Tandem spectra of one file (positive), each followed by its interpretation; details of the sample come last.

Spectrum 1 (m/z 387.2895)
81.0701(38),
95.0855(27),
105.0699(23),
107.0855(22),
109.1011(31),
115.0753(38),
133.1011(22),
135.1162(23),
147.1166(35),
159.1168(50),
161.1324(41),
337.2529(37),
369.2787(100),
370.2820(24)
The ion is C25H39O3+. Class: Steroids and steroid derivatives. RT = 4.6 min.
Annotated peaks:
81.0701: C6H9+
95.0855: C7H11+
105.0699: C8H9+
107.0855: C8H11+
109.1011: C8H13+
115.0753: C6H11O2+
133.1011: C10H13+
135.1162: C10H15+
147.1166: C11H15+
159.1168: C12H15+
161.1324: C12H17+
337.2529: C24H33O+
369.2787: C25H37O2+

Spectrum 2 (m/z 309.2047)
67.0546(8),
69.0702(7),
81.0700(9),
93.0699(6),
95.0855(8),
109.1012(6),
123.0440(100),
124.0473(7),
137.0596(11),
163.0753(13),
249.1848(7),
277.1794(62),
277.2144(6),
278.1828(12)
Likely formula C18H28O4 ([M+H]+, ion C18H29O4+). RT = 5.0 min.
Annotated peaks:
67.0546: C5H7+
69.0702: C5H9+
81.0700: C6H9+
93.0699: C7H9+
95.0855: C7H11+
109.1012: C8H13+
123.0440: C7H7O2+
137.0596: C8H9O2+
163.0753: C10H11O2+
249.1848: C16H25O2+
277.1794: C17H25O3+
Ranked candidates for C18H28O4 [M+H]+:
COC(=O)CCCCCCCCCCc1cc(O)cc(O)c1 (in silico), p=0.16
something else, p=0.84

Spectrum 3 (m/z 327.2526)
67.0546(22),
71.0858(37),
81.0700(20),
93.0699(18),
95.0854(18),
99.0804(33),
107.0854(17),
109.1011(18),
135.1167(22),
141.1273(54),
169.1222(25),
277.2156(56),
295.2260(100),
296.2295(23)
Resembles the [M+H-H2O]+ spectrum of FA 18:1;O methyl ester (m/z 295.2632); the precursor differs by +O2. That gives C19H35O4+. The scaffold is a hypothesis. RT = 4.9 min.
Annotated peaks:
67.0546: C5H7+
71.0858: C5H11+
81.0700: C6H9+
93.0699: C7H9+
95.0854: C7H11+
107.0854: C8H11+
109.1011: C8H13+
135.1167: C10H15+
169.1222: C10H17O2+
277.2156: C18H29O2+
295.2260: C18H31O3+

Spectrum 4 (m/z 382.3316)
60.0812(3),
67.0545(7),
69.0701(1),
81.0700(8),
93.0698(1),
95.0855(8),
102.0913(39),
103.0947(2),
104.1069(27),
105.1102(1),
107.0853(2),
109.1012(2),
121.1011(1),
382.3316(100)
The ion is C23H44NO3+. Class: Fatty Acyls. RT = 4.8 min.
Annotated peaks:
60.0812: C3H10N+
67.0545: C5H7+
81.0700: C6H9+
95.0855: C7H11+
102.0913: C5H12NO+
104.1069: C5H14NO+
107.0853: C8H11+
109.1012: C8H13+
382.3316: C23H44NO3+ (precursor)

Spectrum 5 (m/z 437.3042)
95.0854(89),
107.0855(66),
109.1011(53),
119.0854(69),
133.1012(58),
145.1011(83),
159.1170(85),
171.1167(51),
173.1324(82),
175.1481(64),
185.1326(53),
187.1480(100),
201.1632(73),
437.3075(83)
The ion is C29H41O3+. RT = 4.7 min.
Annotated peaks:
95.0854: C7H11+
107.0855: C8H11+
109.1011: C8H13+
119.0854: C9H11+
133.1012: C10H13+
145.1011: C11H13+
159.1170: C12H15+
171.1167: C13H15+
173.1324: C13H17+
175.1481: C13H19+
185.1326: C14H17+
187.1480: C14H19+
201.1632: C15H21+
437.3075: C29H41O3+ (precursor)

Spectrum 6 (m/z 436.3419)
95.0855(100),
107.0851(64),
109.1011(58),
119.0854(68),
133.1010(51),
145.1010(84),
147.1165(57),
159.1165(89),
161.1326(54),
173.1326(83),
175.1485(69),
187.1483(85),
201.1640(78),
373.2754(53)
The ion is C26H46NO4+. RT = 4.7 min.
Annotated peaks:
95.0855: C7H11+
107.0851: C8H11+
109.1011: C8H13+
119.0854: C9H11+
133.1010: C10H13+
145.1010: C11H13+
147.1165: C11H15+
159.1165: C12H15+
161.1326: C12H17+
173.1326: C13H17+
175.1485: C13H19+
187.1483: C14H19+
201.1640: C15H21+
373.2754: C24H37O3+

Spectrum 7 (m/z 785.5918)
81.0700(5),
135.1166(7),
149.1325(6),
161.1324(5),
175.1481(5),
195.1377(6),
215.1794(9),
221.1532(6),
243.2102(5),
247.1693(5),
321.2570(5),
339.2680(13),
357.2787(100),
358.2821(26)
The ion is C48H81O8+. RT = 5.0 min.
Annotated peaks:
81.0700: C6H9+
135.1166: C10H15+
149.1325: C11H17+
161.1324: C12H17+
175.1481: C13H19+
195.1377: C12H19O2+
215.1794: C16H23+
221.1532: C14H21O2+
243.2102: C18H27+
247.1693: C16H23O2+
321.2570: C24H33+
339.2680: C24H35O+
357.2787: C24H37O2+
Ranked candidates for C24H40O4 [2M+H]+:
Deoxycholic acid, CC(CCC(=O)O)C1CCC2C3CCC4CC(O)CCC4(C)C3CC(O)C12C, p=0.30
ChenoDeoxyCholic acid, CC(CCC(=O)O)C1CCC2C3C(O)CC4CC(O)CCC4(C)C3CCC12C, p=0.13
Hyodeoxycholic acid, CC(CCC(=O)O)C1CCC2C3CC(O)C4CC(O)CCC4(C)C3CCC12C, p=0.05
CC(CCC(=O)O)C1CCC2C3CCC4CC(O)CCC4(C)C3C(O)CC12C, p=0.04
1beta,3alpha-Dihydroxy-5beta-cholan-24-oic Acid, CC(CCC(=O)O)C1CCC2C3CCC4CC(O)CC(O)C4(C)C3CCC12C, p=0.03
something else, p=0.45

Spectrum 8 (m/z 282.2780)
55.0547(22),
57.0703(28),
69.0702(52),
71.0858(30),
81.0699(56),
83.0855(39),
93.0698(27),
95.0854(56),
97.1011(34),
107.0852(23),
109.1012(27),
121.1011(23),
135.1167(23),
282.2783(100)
The ion is C18H36NO+. RT = 5.0 min.
Annotated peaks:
55.0547: C4H7+
57.0703: C4H9+
69.0702: C5H9+
71.0858: C5H11+
81.0699: C6H9+
83.0855: C6H11+
93.0698: C7H9+
95.0854: C7H11+
97.1011: C7H13+
107.0852: C8H11+
109.1012: C8H13+
135.1167: C10H15+
282.2783: C18H36NO+ (precursor)

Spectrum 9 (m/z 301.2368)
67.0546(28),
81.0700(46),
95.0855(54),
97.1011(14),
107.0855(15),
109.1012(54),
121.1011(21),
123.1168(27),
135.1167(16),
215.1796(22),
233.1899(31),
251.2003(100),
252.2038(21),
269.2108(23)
Likely formula C17H32O4 ([M+H]+, ion C17H33O4+). Class: Fatty Acyls. RT = 4.8 min.
Annotated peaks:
67.0546: C5H7+
81.0700: C6H9+
95.0855: C7H11+
97.1011: C7H13+
107.0855: C8H11+
109.1012: C8H13+
123.1168: C9H15+
135.1167: C10H15+
215.1796: C16H23+
233.1899: C16H25O+
251.2003: C16H27O2+
269.2108: C16H29O3+
Ranked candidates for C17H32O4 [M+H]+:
methyl 16-hydroxy-9-oxohexadecanoate, COC(=O)CCCCCCCC(=O)CCCCCCCO, p=0.49
methyl 16-hydroxy-8-oxohexadecanoate, COC(=O)CCCCCCC(=O)CCCCCCCCO, p=0.05
something else, p=0.46

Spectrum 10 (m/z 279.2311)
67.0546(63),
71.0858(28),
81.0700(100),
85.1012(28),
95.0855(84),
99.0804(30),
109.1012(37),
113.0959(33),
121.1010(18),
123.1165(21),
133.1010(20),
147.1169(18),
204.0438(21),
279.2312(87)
The ion is C18H31O2+. Class: Fatty Acyls. RT = 4.8 min.
Annotated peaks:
67.0546: C5H7+
71.0858: C5H11+
81.0700: C6H9+
85.1012: C6H13+
95.0855: C7H11+
99.0804: C6H11O+
109.1012: C8H13+
113.0959: C7H13O+
123.1165: C9H15+
133.1010: C10H13+
147.1169: C11H15+
279.2312: C18H31O2+ (precursor)

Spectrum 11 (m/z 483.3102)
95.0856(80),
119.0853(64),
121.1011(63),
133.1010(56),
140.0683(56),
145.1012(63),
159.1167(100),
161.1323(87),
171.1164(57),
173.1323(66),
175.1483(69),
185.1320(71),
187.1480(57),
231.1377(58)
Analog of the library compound (C#CCOC(=O)C1(C)CCC2(C)CCC3(C)C(=C2C1)CC(=O)C1C2(C)CCC(OC(C)=O)C(C)(C)C2CCC13C); mass difference -68.0626, -C5H8. Formula C30H42O5, [M+H]+. The scaffold is a hypothesis. RT = 4.7 min.
Annotated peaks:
95.0856: C7H11+
119.0853: C9H11+
133.1010: C10H13+
145.1012: C11H13+
159.1167: C12H15+
161.1323: C12H17+
171.1164: C13H15+
173.1323: C13H17+
175.1483: C13H19+
185.1320: C14H17+
187.1480: C14H19+

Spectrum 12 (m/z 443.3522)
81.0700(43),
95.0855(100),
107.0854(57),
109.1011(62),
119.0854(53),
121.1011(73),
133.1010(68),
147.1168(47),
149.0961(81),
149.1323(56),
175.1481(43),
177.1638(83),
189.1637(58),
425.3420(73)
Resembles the [M+H]+ spectrum of 22-Hydoxy-2-hopen-1-one (CC(C)(O)C1CCC2(C)C1CCC1(C)C2CCC2C3(C)C(=O)C=CC(C)(C)C3CCC21C, m/z 441.3727); the precursor differs by +O -CH2. So [M+H]+ of C29H46O3. Treat the relationship as a lead only. RT = 4.9 min.
Annotated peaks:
81.0700: C6H9+
95.0855: C7H11+
107.0854: C8H11+
109.1011: C8H13+
119.0854: C9H11+
133.1010: C10H13+
147.1168: C11H15+
149.0961: C10H13O+
149.1323: C11H17+
175.1481: C13H19+
177.1638: C13H21+
189.1637: C14H21+
425.3420: C29H45O2+

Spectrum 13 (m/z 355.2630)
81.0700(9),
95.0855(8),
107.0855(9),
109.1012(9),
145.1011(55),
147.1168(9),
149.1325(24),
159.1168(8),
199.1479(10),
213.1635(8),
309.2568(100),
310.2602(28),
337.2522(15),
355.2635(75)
The ion is C24H35O2+. Class: Steroids and steroid derivatives. May be an in-source fragment. RT = 4.7 min.
Annotated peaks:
81.0700: C6H9+
95.0855: C7H11+
107.0855: C8H11+
109.1012: C8H13+
145.1011: C11H13+
147.1168: C11H15+
149.1325: C11H17+
159.1168: C12H15+
199.1479: C15H19+
213.1635: C16H21+
309.2568: C23H33+
337.2522: C24H33O+
355.2635: C24H35O2+ (precursor)

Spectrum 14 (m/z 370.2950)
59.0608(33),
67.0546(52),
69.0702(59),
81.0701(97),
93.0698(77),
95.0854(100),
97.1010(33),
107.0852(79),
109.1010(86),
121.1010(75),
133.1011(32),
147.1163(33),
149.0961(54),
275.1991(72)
The ion is C21H40NO4+. RT = 4.9 min.
Annotated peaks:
67.0546: C5H7+
69.0702: C5H9+
81.0701: C6H9+
93.0698: C7H9+
95.0854: C7H11+
97.1010: C7H13+
107.0852: C8H11+
109.1010: C8H13+
133.1011: C10H13+
147.1163: C11H15+
149.0961: C10H13O+
275.1991: C18H27O2+

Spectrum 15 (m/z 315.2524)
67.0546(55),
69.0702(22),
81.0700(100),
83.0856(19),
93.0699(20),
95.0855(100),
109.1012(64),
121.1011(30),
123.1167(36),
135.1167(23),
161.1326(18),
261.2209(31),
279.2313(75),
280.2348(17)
Likely formula C18H34O4 ([M+H]+, ion C18H35O4+). RT = 4.6 min.
Annotated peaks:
67.0546: C5H7+
69.0702: C5H9+
81.0700: C6H9+
83.0856: C6H11+
93.0699: C7H9+
95.0855: C7H11+
109.1012: C8H13+
123.1167: C9H15+
135.1167: C10H15+
161.1326: C12H17+
261.2209: C18H29O+
279.2313: C18H31O2+
Ranked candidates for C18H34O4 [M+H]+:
18-hydroxy-(9,10)-epoxy-octadecanoate, O=C(O)CCCCCCCC1OC1CCCCCCCCO, p=0.10
something else, p=0.90

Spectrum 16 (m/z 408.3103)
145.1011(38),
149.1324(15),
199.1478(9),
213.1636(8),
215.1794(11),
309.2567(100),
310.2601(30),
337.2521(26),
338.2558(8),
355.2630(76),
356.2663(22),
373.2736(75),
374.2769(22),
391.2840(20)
Formula C24H38O4, ion [M+NH4]+. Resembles 12-Ketolithocholic acid (CC(CCC(=O)O)C1CCC2C3CCC4CC(O)CCC4(C)C3CC(=O)C12C) but not peak for peak; possibly an isomer. (Lipids and lipid-like molecules > Steroids and steroid derivatives). RT = 4.7 min.
Annotated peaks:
145.1011: C11H13+
149.1324: C11H17+
199.1478: C15H19+
213.1636: C16H21+
215.1794: C16H23+
309.2567: C23H33+
337.2521: C24H33O+
355.2630: C24H35O2+
373.2736: C24H37O3+
391.2840: C24H39O4+

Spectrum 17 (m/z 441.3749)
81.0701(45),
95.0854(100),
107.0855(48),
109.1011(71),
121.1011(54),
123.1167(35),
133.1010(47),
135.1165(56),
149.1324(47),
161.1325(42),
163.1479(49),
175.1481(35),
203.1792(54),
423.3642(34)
The ion is C30H49O2+. Class: Prenol lipids. RT = 4.7 min.
Annotated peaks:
81.0701: C6H9+
95.0854: C7H11+
107.0855: C8H11+
109.1011: C8H13+
123.1167: C9H15+
133.1010: C10H13+
135.1165: C10H15+
149.1324: C11H17+
161.1325: C12H17+
163.1479: C12H19+
175.1481: C13H19+
203.1792: C15H23+
423.3642: C30H47O+

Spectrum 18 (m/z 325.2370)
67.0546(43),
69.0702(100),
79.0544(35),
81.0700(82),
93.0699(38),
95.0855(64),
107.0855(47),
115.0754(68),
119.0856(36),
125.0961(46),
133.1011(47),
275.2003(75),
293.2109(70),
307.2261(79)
The ion is C19H33O4+. RT = 5.0 min.
Annotated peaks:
67.0546: C5H7+
69.0702: C5H9+
79.0544: C6H7+
81.0700: C6H9+
93.0699: C7H9+
95.0855: C7H11+
107.0855: C8H11+
115.0754: C6H11O2+
119.0856: C9H11+
125.0961: C8H13O+
133.1011: C10H13+
275.2003: C18H27O2+
293.2109: C18H29O3+
307.2261: C19H31O3+

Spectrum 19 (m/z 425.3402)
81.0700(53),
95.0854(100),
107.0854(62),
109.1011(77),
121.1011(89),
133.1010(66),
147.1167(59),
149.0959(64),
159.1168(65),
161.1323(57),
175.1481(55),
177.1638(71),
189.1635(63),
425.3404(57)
The ion is C29H45O2+. RT = 4.9 min.
Annotated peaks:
81.0700: C6H9+
95.0854: C7H11+
107.0854: C8H11+
109.1011: C8H13+
133.1010: C10H13+
147.1167: C11H15+
149.0959: C10H13O+
159.1168: C12H15+
161.1323: C12H17+
175.1481: C13H19+
177.1638: C13H21+
189.1635: C14H21+
425.3404: C29H45O2+ (precursor)

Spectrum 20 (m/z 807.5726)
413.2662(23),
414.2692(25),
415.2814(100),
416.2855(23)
The ion is C48H80NaO8+. Class: Steroids and steroid derivatives. RT = 5.0 min

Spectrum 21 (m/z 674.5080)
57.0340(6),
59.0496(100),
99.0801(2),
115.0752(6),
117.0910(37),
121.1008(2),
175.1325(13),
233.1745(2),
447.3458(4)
PPG (11), CC(O)COC(C)COC(C)COC(C)COC(C)COC(C)COC(C)COC(C)COC(C)COC(C)COC(C)CO; C33H68O12, [M+NH4]+. No standard was run. Class: Organooxygen compounds. RT = 4.9 min.
Annotated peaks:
57.0340: C3H5O+
59.0496: C3H7O+
115.0752: C6H11O2+
117.0910: C6H13O2+
175.1325: C9H19O3+
Ranked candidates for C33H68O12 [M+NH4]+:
PPG (11), CC(O)COC(C)COC(C)COC(C)COC(C)COC(C)COC(C)COC(C)COC(C)COC(C)COC(C)CO, p=0.93
something else, p=0.07

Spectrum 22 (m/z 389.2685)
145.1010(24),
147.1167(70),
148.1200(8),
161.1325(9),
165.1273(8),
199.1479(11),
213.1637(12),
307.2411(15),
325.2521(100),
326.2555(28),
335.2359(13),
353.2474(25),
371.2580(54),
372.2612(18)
The ion is C24H37O4+. Class: Steroids and steroid derivatives. RT = 4.8 min.
Annotated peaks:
145.1010: C11H13+
147.1167: C11H15+
161.1325: C12H17+
165.1273: C11H17O+
199.1479: C15H19+
213.1637: C16H21+
307.2411: C23H31+
325.2521: C23H33O+
335.2359: C24H31O+
353.2474: C24H33O2+
371.2580: C24H35O3+

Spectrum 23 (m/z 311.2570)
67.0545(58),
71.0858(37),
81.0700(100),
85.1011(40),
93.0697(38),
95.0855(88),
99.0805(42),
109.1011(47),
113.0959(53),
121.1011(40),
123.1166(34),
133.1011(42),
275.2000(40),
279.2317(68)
The ion is C19H35O3+. RT = 4.7 min.
Annotated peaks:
67.0545: C5H7+
71.0858: C5H11+
81.0700: C6H9+
85.1011: C6H13+
93.0697: C7H9+
95.0855: C7H11+
99.0805: C6H11O+
109.1011: C8H13+
113.0959: C7H13O+
123.1166: C9H15+
133.1011: C10H13+
279.2317: C18H31O2+

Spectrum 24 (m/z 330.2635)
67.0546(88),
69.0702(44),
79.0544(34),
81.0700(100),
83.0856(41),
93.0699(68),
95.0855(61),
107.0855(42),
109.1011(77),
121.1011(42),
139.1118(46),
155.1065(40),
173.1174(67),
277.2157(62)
Likely formula C18H32O4 ([M+NH4]+, ion C18H36NO4+). RT = 4.8 min.
Annotated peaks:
67.0546: C5H7+
69.0702: C5H9+
79.0544: C6H7+
81.0700: C6H9+
83.0856: C6H11+
93.0699: C7H9+
95.0855: C7H11+
107.0855: C8H11+
109.1011: C8H13+
139.1118: C9H15O+
155.1065: C9H15O2+
173.1174: C9H17O3+
277.2157: C18H29O2+

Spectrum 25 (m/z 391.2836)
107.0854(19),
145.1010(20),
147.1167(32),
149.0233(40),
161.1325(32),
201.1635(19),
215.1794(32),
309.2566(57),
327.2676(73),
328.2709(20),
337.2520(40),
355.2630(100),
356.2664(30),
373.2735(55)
C24H38O4, seen as [M+H]+. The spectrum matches 12-Ketolithocholic acid, CC(CCC(=O)O)C1CCC2C3CCC4CC(O)CCC4(C)C3CC(=O)C12C (MSI level 2). RT = 4.5 min.
Annotated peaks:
107.0854: C8H11+
145.1010: C11H13+
147.1167: C11H15+
161.1325: C12H17+
201.1635: C15H21+
215.1794: C16H23+
309.2566: C23H33+
327.2676: C23H35O+
337.2520: C24H33O+
355.2630: C24H35O2+
373.2735: C24H37O3+

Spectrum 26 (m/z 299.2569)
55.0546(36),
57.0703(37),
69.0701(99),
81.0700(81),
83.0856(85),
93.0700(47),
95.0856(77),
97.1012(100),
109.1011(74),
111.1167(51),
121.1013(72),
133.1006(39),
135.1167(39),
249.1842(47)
The ion is C18H35O3+. RT = 4.5 min.
Annotated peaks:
55.0546: C4H7+
57.0703: C4H9+
69.0701: C5H9+
81.0700: C6H9+
83.0856: C6H11+
93.0700: C7H9+
95.0856: C7H11+
97.1012: C7H13+
109.1011: C8H13+
111.1167: C8H15+
133.1006: C10H13+
135.1167: C10H15+

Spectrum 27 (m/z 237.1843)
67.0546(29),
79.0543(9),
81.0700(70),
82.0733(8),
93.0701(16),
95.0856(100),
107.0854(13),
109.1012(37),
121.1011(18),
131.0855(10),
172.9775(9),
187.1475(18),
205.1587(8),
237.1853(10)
The ion is C15H25O2+. RT = 4.6 min.
Annotated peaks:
67.0546: C5H7+
79.0543: C6H7+
81.0700: C6H9+
93.0701: C7H9+
95.0856: C7H11+
107.0854: C8H11+
109.1012: C8H13+
187.1475: C14H19+
205.1587: C14H21O+
237.1853: C15H25O2+ (precursor)

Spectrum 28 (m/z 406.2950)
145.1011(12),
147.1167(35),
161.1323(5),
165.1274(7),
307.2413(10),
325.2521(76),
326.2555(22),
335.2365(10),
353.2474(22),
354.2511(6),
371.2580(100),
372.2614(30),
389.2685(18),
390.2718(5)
Likely formula C24H36O4 ([M+NH4]+, ion C24H40NO4+). Class: Steroids and steroid derivatives. RT = 4.8 min.
Annotated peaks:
145.1011: C11H13+
147.1167: C11H15+
161.1323: C12H17+
165.1274: C11H17O+
307.2413: C23H31+
325.2521: C23H33O+
335.2365: C24H31O+
353.2474: C24H33O2+
371.2580: C24H35O3+
389.2685: C24H37O4+
Ranked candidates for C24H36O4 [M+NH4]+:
3,12-Diketocholanic acid, CC(CCC(=O)O)C1CCC2C3CCC4CC(=O)CCC4(C)C3CC(=O)C12C, p=0.45
3,7-Diketocholanic acid, CC(CCC(=O)O)C1CCC2C3C(=O)CC4CC(=O)CCC4(C)C3CCC12C, p=0.07
something else, p=0.48

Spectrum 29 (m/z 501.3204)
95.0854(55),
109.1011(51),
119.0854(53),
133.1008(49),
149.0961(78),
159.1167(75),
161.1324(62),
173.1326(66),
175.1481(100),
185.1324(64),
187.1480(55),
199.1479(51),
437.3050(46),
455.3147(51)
Level 3: related to the [M+H]+ ion of ilexgeninA, CC1CCC2(C(=O)O)CCC3(C)C(=CCC4C5(C)CCC(O)C(C)(C(=O)O)C5CCC43C)C2C1(C)O, with -H2 (-2.0157 Da). Formula C30H44O6, [M+H]+. The formula is firmer than the structure. RT = 4.7 min.
Annotated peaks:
95.0854: C7H11+
109.1011: C8H13+
119.0854: C9H11+
133.1008: C10H13+
159.1167: C12H15+
161.1324: C12H17+
173.1326: C13H17+
175.1481: C13H19+
185.1324: C14H17+
187.1480: C14H19+
199.1479: C15H19+
437.3050: C29H41O3+

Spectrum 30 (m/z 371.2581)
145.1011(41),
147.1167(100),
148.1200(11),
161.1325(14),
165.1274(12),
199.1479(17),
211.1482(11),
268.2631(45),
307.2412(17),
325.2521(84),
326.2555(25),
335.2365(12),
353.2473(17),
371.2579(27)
The ion is C24H35O3+. RT = 4.8 min.
Annotated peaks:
145.1011: C11H13+
147.1167: C11H15+
161.1325: C12H17+
165.1274: C11H17O+
199.1479: C15H19+
211.1482: C16H19+
307.2412: C23H31+
325.2521: C23H33O+
335.2365: C24H31O+
353.2473: C24H33O2+
371.2579: C24H35O3+ (precursor)
Ranked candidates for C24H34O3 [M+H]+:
CC(CCC(=O)O)C1CCC2C3C=CC4C=CCCC4(C)C3CC(=O)C12C (in silico), p=0.10
3-Oxo-5beta-chola-8(14),11-dien-24-oic Acid, CC(CCC(=O)O)C1CCC2=C3CCC4CC(=O)CCC4(C)C3C=CC21C, p=0.04
something else, p=0.86

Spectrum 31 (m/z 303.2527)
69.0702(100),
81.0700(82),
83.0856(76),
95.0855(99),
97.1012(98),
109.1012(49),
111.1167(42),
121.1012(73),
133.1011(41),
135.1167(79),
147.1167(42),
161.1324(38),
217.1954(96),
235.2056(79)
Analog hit: Nephrosteranic acid | CCCCCCCCCCCC1OC(=O)C(C)C1C(=O)O | [M+H]+ | delta +4.0313 | +H4. So [M+H]+ of C17H34O4. The scaffold is a hypothesis. RT = 4.6 min.
Annotated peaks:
69.0702: C5H9+
81.0700: C6H9+
83.0856: C6H11+
95.0855: C7H11+
97.1012: C7H13+
109.1012: C8H13+
111.1167: C8H15+
133.1011: C10H13+
135.1167: C10H15+
147.1167: C11H15+
161.1324: C12H17+
217.1954: C16H25+
235.2056: C16H27O+

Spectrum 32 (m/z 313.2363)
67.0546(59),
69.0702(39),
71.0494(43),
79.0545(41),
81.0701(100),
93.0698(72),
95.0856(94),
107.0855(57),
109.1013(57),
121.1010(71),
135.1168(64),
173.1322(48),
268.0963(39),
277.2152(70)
Level 3: related to FA 18:2;O, with +O (+15.9949 Da). Ion C18H33O4+, neutral C18H32O4. Treat the relationship as a lead only. RT = 4.6 min.
Annotated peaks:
67.0546: C5H7+
69.0702: C5H9+
71.0494: C4H7O+
79.0545: C6H7+
81.0701: C6H9+
93.0698: C7H9+
95.0856: C7H11+
107.0855: C8H11+
109.1013: C8H13+
135.1168: C10H15+
277.2152: C18H29O2+

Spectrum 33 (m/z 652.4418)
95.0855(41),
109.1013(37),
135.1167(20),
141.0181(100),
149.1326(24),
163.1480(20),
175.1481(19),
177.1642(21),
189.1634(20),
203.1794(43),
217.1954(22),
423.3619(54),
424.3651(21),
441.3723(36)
Likely formula C36H58O9 ([M+NH4]+, ion C36H62NO9+). RT = 4.8 min.
Annotated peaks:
95.0855: C7H11+
109.1013: C8H13+
135.1167: C10H15+
141.0181: C6H5O4+
149.1326: C11H17+
163.1480: C12H19+
175.1481: C13H19+
177.1642: C13H21+
189.1634: C14H21+
203.1794: C15H23+
217.1954: C16H25+
423.3619: C30H47O+
441.3723: C30H49O2+

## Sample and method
Organism or sample type: Mus musculus
Mass spectrometer: Q Exactive
Sample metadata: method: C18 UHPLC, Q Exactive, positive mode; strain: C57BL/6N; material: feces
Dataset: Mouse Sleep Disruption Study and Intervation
Tags: Sleep Disruption
Repository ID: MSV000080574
